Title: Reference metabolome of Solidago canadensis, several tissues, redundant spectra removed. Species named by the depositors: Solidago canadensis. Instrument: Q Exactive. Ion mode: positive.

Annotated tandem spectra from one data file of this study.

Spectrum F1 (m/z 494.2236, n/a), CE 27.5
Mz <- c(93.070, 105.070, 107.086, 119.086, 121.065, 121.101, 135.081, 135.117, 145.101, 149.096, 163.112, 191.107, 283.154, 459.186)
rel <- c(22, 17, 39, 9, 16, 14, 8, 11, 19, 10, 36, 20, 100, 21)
Ion C21H36NO12+, likely [M+NH4]+ of C21H32O12; structure open. Estimated probability 0.99.
Peaks: 459.186 C21H31O11+ loss of H2O + NH3; 283.154 C15H23O5+; 191.107 C12H15O2+; 163.112 C11H15O+; 149.096 C10H13O+; 145.101 C11H13+; 135.117 C10H15+; 135.081 C9H11O+; 121.101 C9H13+; 121.065 C8H9O+; 119.086 C9H11+; 107.086 C8H11+; 105.070 C8H9+; 93.070 C7H9+

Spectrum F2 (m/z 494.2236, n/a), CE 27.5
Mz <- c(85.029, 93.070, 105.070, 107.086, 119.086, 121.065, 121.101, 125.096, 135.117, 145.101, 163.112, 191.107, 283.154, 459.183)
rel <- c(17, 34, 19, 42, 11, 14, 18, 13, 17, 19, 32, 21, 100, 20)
Ion C21H36NO12+, likely [M+NH4]+ of C21H32O12; structure open. Estimated probability 0.99.
Peaks: 283.154 C15H23O5+; 191.107 C12H15O2+; 163.112 C11H15O+; 145.101 C11H13+; 135.117 C10H15+; 125.096 C8H13O+; 121.101 C9H13+; 121.065 C8H9O+; 119.086 C9H11+; 107.086 C8H11+; 105.070 C8H9+; 93.070 C7H9+; 85.029 C4H5O2+

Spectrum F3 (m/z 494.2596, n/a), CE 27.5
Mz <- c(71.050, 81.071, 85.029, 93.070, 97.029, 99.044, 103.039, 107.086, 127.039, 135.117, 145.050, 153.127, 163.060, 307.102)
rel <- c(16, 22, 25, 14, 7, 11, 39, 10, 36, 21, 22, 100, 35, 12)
Ion C22H40NO11+, likely [M+NH4]+ of C22H36O11; structure open. Estimated probability 0.99.
Peaks: 307.102 C12H19O9+ loss of C10H21NO2; 163.060 C6H11O5+; 153.127 C10H17O+; 145.050 C6H9O4+; 135.117 C10H15+; 127.039 C6H7O3+; 107.086 C8H11+; 103.039 C4H7O3+; 99.044 C5H7O2+; 97.029 C5H5O2+; 93.070 C7H9+; 85.029 C4H5O2+; 81.071 C6H9+; 71.050 C4H7O+

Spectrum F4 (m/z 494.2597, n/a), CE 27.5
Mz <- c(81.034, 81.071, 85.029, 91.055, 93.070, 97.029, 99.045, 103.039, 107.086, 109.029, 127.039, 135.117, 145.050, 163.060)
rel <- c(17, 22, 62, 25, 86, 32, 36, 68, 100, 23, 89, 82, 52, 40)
Ion C22H40NO11+, likely [M+NH4]+ of C22H36O11; structure open. Estimated probability 0.99.
Peaks: 163.060 C6H11O5+; 145.050 C6H9O4+; 135.117 C10H15+; 127.039 C6H7O3+; 109.029 C6H5O2+; 107.086 C8H11+; 103.039 C4H7O3+; 99.045 C5H7O2+; 97.029 C5H5O2+; 93.070 C7H9+; 91.055 C7H7+; 85.029 C4H5O2+; 81.071 C6H9+; 81.034 C5H5O+

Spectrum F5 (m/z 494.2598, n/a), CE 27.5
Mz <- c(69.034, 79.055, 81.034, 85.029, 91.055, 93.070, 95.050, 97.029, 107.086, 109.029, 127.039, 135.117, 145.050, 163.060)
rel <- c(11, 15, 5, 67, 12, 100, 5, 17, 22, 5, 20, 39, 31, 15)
Level 3: related to the [M+NH4]+ ion of a known compound, CC1(C)C2CC=C(COC3OC(COC4OCC(O)(CO)C4O)C(O)C(O)C3O)C1C2, with +CH2O (+30.0106 Da). Ion C22H40NO11+, neutral C22H36O11. The link is tentative.
Peaks: 163.060 C6H11O5+; 145.050 C6H9O4+; 135.117 C10H15+; 127.039 C6H7O3+; 109.029 C6H5O2+; 107.086 C8H11+; 97.029 C5H5O2+; 95.050 C6H7O+; 93.070 C7H9+; 91.055 C7H7+; 85.029 C4H5O2+; 81.034 C5H5O+; 79.055 C6H7+; 69.034 C4H5O+

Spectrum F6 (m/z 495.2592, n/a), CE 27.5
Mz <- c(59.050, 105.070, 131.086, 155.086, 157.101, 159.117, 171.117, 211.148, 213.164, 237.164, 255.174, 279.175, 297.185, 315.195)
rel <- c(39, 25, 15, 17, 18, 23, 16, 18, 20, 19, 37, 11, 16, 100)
The ion is C26H39O9+. Estimated probability 0.91.
Peaks: 315.195 C20H27O3+ loss of C6H12O6; 297.185 C20H25O2+ loss of C6H14O7; 255.174 C18H23O+; 237.164 C18H21+; 213.164 C16H21+; 211.148 C16H19+; 171.117 C13H15+; 159.117 C12H15+; 157.101 C12H13+; 155.086 C12H11+; 131.086 C10H11+; 105.070 C8H9+; 59.050 C3H7O+

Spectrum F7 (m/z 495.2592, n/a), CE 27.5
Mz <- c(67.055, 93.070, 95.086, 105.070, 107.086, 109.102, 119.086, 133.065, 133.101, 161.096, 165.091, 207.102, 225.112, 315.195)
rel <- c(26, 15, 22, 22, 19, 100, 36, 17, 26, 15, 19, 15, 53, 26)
The ion is C26H39O9+. Estimated probability 0.91.
Peaks: 315.195 C20H27O3+ loss of C6H12O6; 225.112 C12H17O4+; 207.102 C12H15O3+; 165.091 C10H13O2+; 161.096 C11H13O+; 133.101 C10H13+; 133.065 C9H9O+; 119.086 C9H11+; 109.102 C8H13+; 107.086 C8H11+; 105.070 C8H9+; 95.086 C7H11+; 93.070 C7H9+; 67.055 C5H7+

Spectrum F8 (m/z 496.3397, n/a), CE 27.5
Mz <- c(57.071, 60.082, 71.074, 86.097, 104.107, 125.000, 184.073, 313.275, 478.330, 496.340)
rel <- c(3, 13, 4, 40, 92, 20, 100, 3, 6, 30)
lysophosphatidylcholine; LPC 16:0; C24H50NO7P; [M+H]+.
Peaks: 496.340 precursor; 478.330 C24H49NO6P+ loss of H2O; 184.073 C5H15NO4P+; 125.000 C2H6O4P+; 104.107 C5H14NO+; 86.097 C5H12N+; 60.082 C3H10N+

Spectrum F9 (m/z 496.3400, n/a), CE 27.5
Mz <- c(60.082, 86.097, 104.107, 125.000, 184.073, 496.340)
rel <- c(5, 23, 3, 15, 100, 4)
Lipid: LPC 16:0 (C24H50NO7P, [M+H]+).
Peaks: 496.340 precursor; 184.073 C5H15NO4P+; 125.000 C2H6O4P+; 86.097 C5H12N+; 60.082 C3H10N+

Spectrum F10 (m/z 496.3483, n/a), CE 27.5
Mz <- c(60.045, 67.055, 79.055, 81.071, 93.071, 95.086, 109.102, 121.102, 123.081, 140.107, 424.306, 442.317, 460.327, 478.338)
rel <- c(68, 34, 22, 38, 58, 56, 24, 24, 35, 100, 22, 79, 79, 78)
The ion is C24H50NO9+. Estimated probability 0.97.
Peaks: 478.338 C24H48NO8+ loss of H2O; 460.327 C24H46NO7+ loss of 2 H2O; 442.317 C24H44NO6+ loss of 3 H2O; 424.306 C24H42NO5+ loss of H8O4; 140.107 C8H14NO+; 123.081 C8H11O+; 121.102 C9H13+; 109.102 C8H13+; 95.086 C7H11+; 93.071 C7H9+; 81.071 C6H9+; 79.055 C6H7+; 67.055 C5H7+; 60.045 C2H6NO+

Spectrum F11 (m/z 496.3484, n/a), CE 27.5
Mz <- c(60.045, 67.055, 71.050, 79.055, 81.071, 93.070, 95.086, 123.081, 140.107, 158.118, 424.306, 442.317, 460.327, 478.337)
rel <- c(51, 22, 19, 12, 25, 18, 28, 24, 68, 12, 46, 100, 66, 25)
The ion is C24H50NO9+. Estimated probability 0.97.
Peaks: 478.337 C24H48NO8+ loss of H2O; 460.327 C24H46NO7+ loss of 2 H2O; 442.317 C24H44NO6+ loss of 3 H2O; 424.306 C24H42NO5+ loss of H8O4; 158.118 C8H16NO2+; 140.107 C8H14NO+; 123.081 C8H11O+; 95.086 C7H11+; 93.070 C7H9+; 81.071 C6H9+; 79.055 C6H7+; 71.050 C4H7O+; 67.055 C5H7+; 60.045 C2H6NO+

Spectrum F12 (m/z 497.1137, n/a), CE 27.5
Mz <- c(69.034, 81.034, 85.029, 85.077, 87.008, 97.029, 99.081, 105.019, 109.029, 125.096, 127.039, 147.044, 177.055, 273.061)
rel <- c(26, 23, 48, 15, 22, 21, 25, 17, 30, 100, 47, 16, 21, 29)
Best ion formula, uncertain: C18H25O16+. Estimated probability 0.83.
Peaks: 273.061 C11H13O8+; 177.055 C10H9O3+; 147.044 C9H7O2+; 127.039 C6H7O3+; 125.096 C8H13O+; 109.029 C6H5O2+; 105.019 C3H5O4+; 99.081 C6H11O+; 97.029 C5H5O2+; 87.008 C3H3O3+; 85.029 C4H5O2+; 81.034 C5H5O+; 69.034 C4H5O+

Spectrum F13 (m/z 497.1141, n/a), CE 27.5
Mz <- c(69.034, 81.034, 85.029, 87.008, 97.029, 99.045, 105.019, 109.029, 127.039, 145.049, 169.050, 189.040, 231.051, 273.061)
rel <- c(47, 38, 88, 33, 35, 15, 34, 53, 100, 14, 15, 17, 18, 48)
Best ion formula, uncertain: C18H25O16+. Estimated probability 0.77.
Peaks: 273.061 C11H13O8+; 231.051 C9H11O7+; 189.040 C7H9O6+; 169.050 C8H9O4+; 145.049 C6H9O4+; 127.039 C6H7O3+; 109.029 C6H5O2+; 105.019 C3H5O4+; 99.045 C5H7O2+; 97.029 C5H5O2+; 87.008 C3H3O3+; 85.029 C4H5O2+; 81.034 C5H5O+; 69.034 C4H5O+

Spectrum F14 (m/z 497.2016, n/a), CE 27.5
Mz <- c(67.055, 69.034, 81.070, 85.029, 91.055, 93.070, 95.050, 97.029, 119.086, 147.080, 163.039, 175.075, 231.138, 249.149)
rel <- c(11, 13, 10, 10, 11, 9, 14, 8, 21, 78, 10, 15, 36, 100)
The ion is C24H33O11+. Estimated probability 0.96.
Peaks: 249.149 C15H21O3+; 231.138 C15H19O2+; 175.075 C11H11O2+; 163.039 C9H7O3+; 147.080 C10H11O+; 119.086 C9H11+; 97.029 C5H5O2+; 95.050 C6H7O+; 93.070 C7H9+; 91.055 C7H7+; 85.029 C4H5O2+; 81.070 C6H9+; 69.034 C4H5O+; 67.055 C5H7+

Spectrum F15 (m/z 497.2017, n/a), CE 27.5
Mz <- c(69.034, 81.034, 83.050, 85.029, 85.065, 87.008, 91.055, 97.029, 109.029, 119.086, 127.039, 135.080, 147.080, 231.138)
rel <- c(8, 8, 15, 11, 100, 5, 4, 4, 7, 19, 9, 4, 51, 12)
The ion is C24H33O11+. Estimated probability 0.97.
Peaks: 231.138 C15H19O2+; 147.080 C10H11O+; 135.080 C9H11O+; 127.039 C6H7O3+; 119.086 C9H11+; 109.029 C6H5O2+; 97.029 C5H5O2+; 87.008 C3H3O3+; 85.065 C5H9O+; 85.029 C4H5O2+; 83.050 C5H7O+; 81.034 C5H5O+; 69.034 C4H5O+

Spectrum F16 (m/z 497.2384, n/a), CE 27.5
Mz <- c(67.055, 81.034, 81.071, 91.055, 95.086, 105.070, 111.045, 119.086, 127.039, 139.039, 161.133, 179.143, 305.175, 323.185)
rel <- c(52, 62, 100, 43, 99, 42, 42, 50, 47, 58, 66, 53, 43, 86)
The ion is C25H37O10+. Estimated probability 0.95.
Peaks: 323.185 C18H27O5+ loss of C7H10O5; 305.175 C18H25O4+ loss of C7H12O6; 179.143 C12H19O+; 161.133 C12H17+; 139.039 C7H7O3+; 127.039 C6H7O3+; 119.086 C9H11+; 111.045 C6H7O2+; 105.070 C8H9+; 95.086 C7H11+; 91.055 C7H7+; 81.071 C6H9+; 81.034 C5H5O+; 67.055 C5H7+

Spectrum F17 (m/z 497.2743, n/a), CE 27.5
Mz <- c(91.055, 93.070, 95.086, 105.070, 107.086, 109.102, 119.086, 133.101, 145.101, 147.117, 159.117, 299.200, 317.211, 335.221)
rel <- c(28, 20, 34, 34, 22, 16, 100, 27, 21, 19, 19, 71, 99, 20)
The ion is C26H41O9+. Estimated probability 0.93.
Peaks: 317.211 C20H29O3+ loss of C6H12O6; 299.200 C20H27O2+ loss of C6H14O7; 159.117 C12H15+; 147.117 C11H15+; 145.101 C11H13+; 133.101 C10H13+; 119.086 C9H11+; 109.102 C8H13+; 107.086 C8H11+; 105.070 C8H9+; 95.086 C7H11+; 93.070 C7H9+; 91.055 C7H7+

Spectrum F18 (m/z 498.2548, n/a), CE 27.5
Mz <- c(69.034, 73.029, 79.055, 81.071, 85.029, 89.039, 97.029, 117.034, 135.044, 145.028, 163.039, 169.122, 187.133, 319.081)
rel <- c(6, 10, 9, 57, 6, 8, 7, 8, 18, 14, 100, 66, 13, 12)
Ion C21H40NO12+, likely [M+NH4]+ of C21H36O12; structure open. Estimated probability 0.93.
Peaks: 187.133 C10H19O3+; 169.122 C10H17O2+; 163.039 C9H7O3+; 145.028 C9H5O2+; 135.044 C8H7O2+; 117.034 C8H5O+; 97.029 C5H5O2+; 89.039 C7H5+; 85.029 C4H5O2+; 81.071 C6H9+; 79.055 C6H7+; 73.029 C3H5O2+; 69.034 C4H5O+

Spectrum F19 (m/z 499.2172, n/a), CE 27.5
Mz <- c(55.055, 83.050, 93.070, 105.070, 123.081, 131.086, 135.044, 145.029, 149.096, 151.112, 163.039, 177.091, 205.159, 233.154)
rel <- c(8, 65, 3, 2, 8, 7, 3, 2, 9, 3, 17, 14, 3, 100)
The ion is C24H35O11+. Estimated probability 0.94.
Peaks: 233.154 C15H21O2+; 177.091 C11H13O2+; 163.039 C9H7O3+; 149.096 C10H13O+; 131.086 C10H11+; 123.081 C8H11O+; 83.050 C5H7O+; 55.055 C4H7+

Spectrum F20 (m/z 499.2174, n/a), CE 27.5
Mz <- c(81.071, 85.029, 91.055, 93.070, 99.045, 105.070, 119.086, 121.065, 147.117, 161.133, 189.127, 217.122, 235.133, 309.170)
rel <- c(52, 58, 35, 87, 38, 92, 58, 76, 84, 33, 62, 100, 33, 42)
Best ion formula, uncertain: C24H35O11+. Estimated probability 0.78.
Peaks: 309.170 C17H25O5+ loss of C7H10O6; 235.133 C14H19O3+; 217.122 C14H17O2+; 189.127 C13H17O+; 161.133 C12H17+; 147.117 C11H15+; 121.065 C8H9O+; 119.086 C9H11+; 105.070 C8H9+; 99.045 C5H7O2+; 93.070 C7H9+; 91.055 C7H7+; 85.029 C4H5O2+; 81.071 C6H9+

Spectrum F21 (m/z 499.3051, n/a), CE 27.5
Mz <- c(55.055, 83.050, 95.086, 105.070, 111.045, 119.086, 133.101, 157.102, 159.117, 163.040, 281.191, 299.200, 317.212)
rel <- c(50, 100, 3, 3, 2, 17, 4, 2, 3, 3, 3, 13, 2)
The ion is C30H43O6+. Estimated probability 0.99.
Peaks: 299.200 C20H27O2+; 119.086 C9H11+; 83.050 C5H7O+; 55.055 C4H7+

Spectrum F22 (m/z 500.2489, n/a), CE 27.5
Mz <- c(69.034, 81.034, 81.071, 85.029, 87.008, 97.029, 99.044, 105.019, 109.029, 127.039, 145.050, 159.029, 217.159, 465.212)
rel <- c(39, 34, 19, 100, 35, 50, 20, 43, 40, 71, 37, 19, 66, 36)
Ion C24H38NO10+, likely [M+NH4]+ of C24H34O10; structure open. Estimated probability 0.93.
Peaks: 465.212 C24H33O9+ loss of H2O + NH3; 217.159 C15H21O+; 159.029 C6H7O5+; 145.050 C6H9O4+; 127.039 C6H7O3+; 109.029 C6H5O2+; 105.019 C3H5O4+; 99.044 C5H7O2+; 97.029 C5H5O2+; 87.008 C3H3O3+; 85.029 C4H5O2+; 81.071 C6H9+; 81.034 C5H5O+; 69.034 C4H5O+

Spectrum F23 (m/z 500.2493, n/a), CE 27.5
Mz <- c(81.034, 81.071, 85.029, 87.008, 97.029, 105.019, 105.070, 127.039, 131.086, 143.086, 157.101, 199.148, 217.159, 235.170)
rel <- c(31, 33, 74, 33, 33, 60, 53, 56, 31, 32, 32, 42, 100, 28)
Ion C24H38NO10+, likely [M+NH4]+ of C24H34O10; structure open. Estimated probability 0.94.
Peaks: 235.170 C15H23O2+; 217.159 C15H21O+; 199.148 C15H19+; 157.101 C12H13+; 143.086 C11H11+; 131.086 C10H11+; 127.039 C6H7O3+; 105.070 C8H9+; 105.019 C3H5O4+; 97.029 C5H5O2+; 87.008 C3H3O3+; 85.029 C4H5O2+; 81.071 C6H9+; 81.034 C5H5O+

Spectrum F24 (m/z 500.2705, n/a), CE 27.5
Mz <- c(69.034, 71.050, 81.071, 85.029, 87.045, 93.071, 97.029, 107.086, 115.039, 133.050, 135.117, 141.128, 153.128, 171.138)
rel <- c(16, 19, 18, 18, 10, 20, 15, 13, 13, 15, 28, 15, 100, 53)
Ion C21H42NO12+, likely [M+NH4]+ of C21H38O12; structure open. Estimated probability 0.97.
Peaks: 171.138 C10H19O2+; 153.128 C10H17O+; 141.128 C9H17O+; 135.117 C10H15+; 133.050 C5H9O4+; 115.039 C5H7O3+; 107.086 C8H11+; 97.029 C5H5O2+; 93.071 C7H9+; 87.045 C4H7O2+; 85.029 C4H5O2+; 81.071 C6H9+; 71.050 C4H7O+; 69.034 C4H5O+

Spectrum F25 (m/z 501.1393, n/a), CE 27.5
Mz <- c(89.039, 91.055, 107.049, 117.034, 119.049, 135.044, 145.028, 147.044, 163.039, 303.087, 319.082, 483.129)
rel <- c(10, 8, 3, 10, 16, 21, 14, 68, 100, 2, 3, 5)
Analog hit: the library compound | COc1ccc(C=CC(=O)OC2C(O)CC(O)(C(=O)O)CC2OC(=O)C=Cc2ccc(O)c(O)c2)cc1O | [M+H]+ | delta -30.0106 | -CH2O. Formula C25H24O11, [M+H]+. The link is tentative.
Peaks: 483.129 C25H23O10+ loss of H2O; 319.082 C16H15O7+ loss of C9H10O4; 303.087 C16H15O6+ loss of C9H10O5; 163.039 C9H7O3+; 147.044 C9H7O2+; 145.028 C9H5O2+; 135.044 C8H7O2+; 119.049 C8H7O+; 117.034 C8H5O+; 107.049 C7H7O+; 91.055 C7H7+; 89.039 C7H5+

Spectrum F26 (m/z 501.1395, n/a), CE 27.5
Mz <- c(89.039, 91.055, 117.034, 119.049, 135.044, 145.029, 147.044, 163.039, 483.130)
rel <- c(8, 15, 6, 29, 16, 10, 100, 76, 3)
Level 3: related to the [M+H]+ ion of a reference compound, COc1ccc(C=CC(=O)OC2C(O)CC(O)(C(=O)O)CC2OC(=O)C=Cc2ccc(O)c(O)c2)cc1O, with -CH2O (-30.0106 Da). Likely C25H24O11, observed as [M+H]+. The link is tentative.
Peaks: 483.130 C25H23O10+ loss of H2O; 163.039 C9H7O3+; 147.044 C9H7O2+; 145.029 C9H5O2+; 135.044 C8H7O2+; 119.049 C8H7O+; 117.034 C8H5O+; 91.055 C7H7+; 89.039 C7H5+

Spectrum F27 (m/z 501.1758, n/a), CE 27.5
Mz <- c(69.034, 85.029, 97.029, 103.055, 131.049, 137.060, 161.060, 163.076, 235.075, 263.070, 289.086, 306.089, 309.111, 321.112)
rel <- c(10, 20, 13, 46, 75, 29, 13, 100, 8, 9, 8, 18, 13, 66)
The ion is C26H29O10+. Estimated probability 0.97.
Peaks: 321.112 C20H17O4+ loss of C6H12O6; 306.089 C19H14O4+•; 289.086 C19H13O3+; 263.070 C17H11O3+; 235.075 C16H11O2+; 163.076 C10H11O2+; 161.060 C10H9O2+; 137.060 C8H9O2+; 131.049 C9H7O+; 103.055 C8H7+; 97.029 C5H5O2+; 85.029 C4H5O2+; 69.034 C4H5O+

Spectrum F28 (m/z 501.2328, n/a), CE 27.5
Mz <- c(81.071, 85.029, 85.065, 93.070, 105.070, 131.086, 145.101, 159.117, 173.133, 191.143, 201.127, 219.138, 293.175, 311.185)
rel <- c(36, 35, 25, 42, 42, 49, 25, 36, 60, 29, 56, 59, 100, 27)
Best ion formula, uncertain: C24H37O11+. Estimated probability 0.89.
Peaks: 293.175 C17H25O4+; 219.138 C14H19O2+; 201.127 C14H17O+; 191.143 C13H19O+; 173.133 C13H17+; 159.117 C12H15+; 145.101 C11H13+; 131.086 C10H11+; 105.070 C8H9+; 93.070 C7H9+; 85.065 C5H9O+; 85.029 C4H5O2+; 81.071 C6H9+

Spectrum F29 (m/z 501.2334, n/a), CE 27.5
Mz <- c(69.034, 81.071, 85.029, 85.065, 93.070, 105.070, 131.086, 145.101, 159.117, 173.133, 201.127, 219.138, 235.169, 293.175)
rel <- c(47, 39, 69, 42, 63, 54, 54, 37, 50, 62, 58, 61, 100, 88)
Best ion formula, uncertain: C24H37O11+. Estimated probability 0.89.
Peaks: 293.175 C17H25O4+; 235.169 C15H23O2+; 219.138 C14H19O2+; 201.127 C14H17O+; 173.133 C13H17+; 159.117 C12H15+; 145.101 C11H13+; 131.086 C10H11+; 105.070 C8H9+; 93.070 C7H9+; 85.065 C5H9O+; 85.029 C4H5O2+; 81.071 C6H9+; 69.034 C4H5O+

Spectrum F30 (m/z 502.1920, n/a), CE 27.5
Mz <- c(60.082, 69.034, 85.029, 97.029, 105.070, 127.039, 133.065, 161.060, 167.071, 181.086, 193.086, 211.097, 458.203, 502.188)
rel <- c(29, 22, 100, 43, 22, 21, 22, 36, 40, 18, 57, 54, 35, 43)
The ion is C22H32NO12+. Estimated probability 0.91.
Peaks: 502.188 precursor; 458.203 C21H32NO10+ loss of CO2; 211.097 C11H15O4+; 193.086 C11H13O3+; 181.086 C10H13O3+; 167.071 C9H11O3+; 161.060 C10H9O2+; 133.065 C9H9O+; 127.039 C6H7O3+; 105.070 C8H9+; 97.029 C5H5O2+; 85.029 C4H5O2+; 69.034 C4H5O+

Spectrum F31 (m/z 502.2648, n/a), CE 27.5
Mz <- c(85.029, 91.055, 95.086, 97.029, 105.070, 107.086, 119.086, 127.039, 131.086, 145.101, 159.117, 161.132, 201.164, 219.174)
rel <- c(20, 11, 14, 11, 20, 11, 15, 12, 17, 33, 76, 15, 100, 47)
Ion C24H40NO10+, likely [M+NH4]+ of C24H36O10; structure open. Class: Prenol lipids. Estimated probability 0.97.
Peaks: 219.174 C15H23O+; 201.164 C15H21+; 161.132 C12H17+; 159.117 C12H15+; 145.101 C11H13+; 131.086 C10H11+; 127.039 C6H7O3+; 119.086 C9H11+; 107.086 C8H11+; 105.070 C8H9+; 97.029 C5H5O2+; 95.086 C7H11+; 91.055 C7H7+; 85.029 C4H5O2+

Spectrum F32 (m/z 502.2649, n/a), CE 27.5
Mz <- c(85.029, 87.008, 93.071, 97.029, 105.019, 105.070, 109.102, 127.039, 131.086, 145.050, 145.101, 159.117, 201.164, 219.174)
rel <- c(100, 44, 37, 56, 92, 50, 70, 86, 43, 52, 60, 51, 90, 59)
Ion C24H40NO10+, likely [M+NH4]+ of C24H36O10; structure open. Class: Prenol lipids. Estimated probability 0.97.
Peaks: 219.174 C15H23O+; 201.164 C15H21+; 159.117 C12H15+; 145.101 C11H13+; 145.050 C6H9O4+; 131.086 C10H11+; 127.039 C6H7O3+; 109.102 C8H13+; 105.070 C8H9+; 105.019 C3H5O4+; 97.029 C5H5O2+; 93.071 C7H9+; 87.008 C3H3O3+; 85.029 C4H5O2+

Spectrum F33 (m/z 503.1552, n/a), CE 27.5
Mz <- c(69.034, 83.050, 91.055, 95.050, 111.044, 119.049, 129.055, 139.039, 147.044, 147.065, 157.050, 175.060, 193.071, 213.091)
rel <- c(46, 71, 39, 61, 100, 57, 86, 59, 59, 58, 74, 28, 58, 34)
The ion is C25H27O11+. Estimated probability 0.95.
Peaks: 213.091 C14H13O2+; 193.071 C7H13O6+; 175.060 C7H11O5+; 157.050 C7H9O4+; 147.065 C6H11O4+; 147.044 C9H7O2+; 139.039 C7H7O3+; 129.055 C6H9O3+; 119.049 C8H7O+; 111.044 C6H7O2+; 95.050 C6H7O+; 91.055 C7H7+; 83.050 C5H7O+; 69.034 C4H5O+
